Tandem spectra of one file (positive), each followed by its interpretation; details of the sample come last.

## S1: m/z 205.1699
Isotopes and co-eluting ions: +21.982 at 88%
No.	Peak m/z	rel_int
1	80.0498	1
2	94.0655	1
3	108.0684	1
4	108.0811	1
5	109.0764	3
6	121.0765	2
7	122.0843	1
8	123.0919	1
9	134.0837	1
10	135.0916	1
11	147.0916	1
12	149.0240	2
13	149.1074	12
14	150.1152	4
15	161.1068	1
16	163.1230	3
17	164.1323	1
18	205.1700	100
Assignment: Peaks explained: 163.1230 C10H15N2+, 149.1074 C9H13N2+, 109.0764 C6H9N2+. Likely formula C13H20N2 ([M+H]+, ion C13H21N2+). RT = 45 s CE 57.

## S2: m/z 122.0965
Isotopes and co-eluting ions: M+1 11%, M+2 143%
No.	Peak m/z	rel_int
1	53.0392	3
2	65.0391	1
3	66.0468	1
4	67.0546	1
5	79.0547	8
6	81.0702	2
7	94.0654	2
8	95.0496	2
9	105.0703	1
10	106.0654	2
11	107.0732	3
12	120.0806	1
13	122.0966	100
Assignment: Assigned ions: 106.0654 C7H8N+, 94.0654 C6H8N+, 79.0547 C6H7+, 53.0392 C4H5+. Likely formula C8H11N ([M+H]+, ion C8H12N+). Class: Pyridines and derivatives. RT = 44 s CE 57.
Structure candidates for C8H11N [M+H]+, most likely first: 2,4,6-Trimethylpyridine, Cc1cc(C)nc(C)c1 0.51; 2,3,6-trimethylpyridine, Cc1ccc(C)c(C)n1 0.06; other 0.43

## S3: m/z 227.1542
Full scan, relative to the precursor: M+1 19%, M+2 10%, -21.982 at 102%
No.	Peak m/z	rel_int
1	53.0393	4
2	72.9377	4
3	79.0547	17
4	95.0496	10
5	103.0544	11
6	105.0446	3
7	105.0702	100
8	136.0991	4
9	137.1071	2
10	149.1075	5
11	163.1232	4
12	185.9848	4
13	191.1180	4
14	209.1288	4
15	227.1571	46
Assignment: Ion formula C15H19N2+; adduct and structure open. RT = 45 s CE 57.

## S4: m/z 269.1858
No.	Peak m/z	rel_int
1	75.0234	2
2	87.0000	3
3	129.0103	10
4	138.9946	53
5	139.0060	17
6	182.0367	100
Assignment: Unassigned. RT = 44 s CE 57.

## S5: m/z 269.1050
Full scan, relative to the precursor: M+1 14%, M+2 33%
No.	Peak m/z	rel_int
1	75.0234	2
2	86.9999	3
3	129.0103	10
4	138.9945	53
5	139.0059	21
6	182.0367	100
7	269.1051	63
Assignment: Main product ions: 182.0367 C9H9ClNO+, 139.0059 C6H4ClN2+, 138.9945 C7H4ClO+, 129.0103 C6H6ClO+. Moclobemide, O=C(NCCN1CCOCC1)c1ccc(Cl)cc1; C13H17ClN2O2, [M+H]+. No standard was run. Class: Benzene and substituted derivatives. RT = 45 s CE 57.
Structure candidates for C13H17ClN2O2 [M+H]+, most likely first: Moclobemide, O=C(NCCN1CCOCC1)c1ccc(Cl)cc1 0.98; other 0.02

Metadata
Acquired on: Thermo Q Exactive HF hybrid Orbitrap
Preparation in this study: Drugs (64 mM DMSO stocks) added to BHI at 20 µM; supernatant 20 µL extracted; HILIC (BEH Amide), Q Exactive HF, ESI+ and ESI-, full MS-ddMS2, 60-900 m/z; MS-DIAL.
Run type: medium control
Material: bacterial growth medium
Medium: Brain Heart Infusion
Dose: 20 µM
Treatment: Moclobemide
Project: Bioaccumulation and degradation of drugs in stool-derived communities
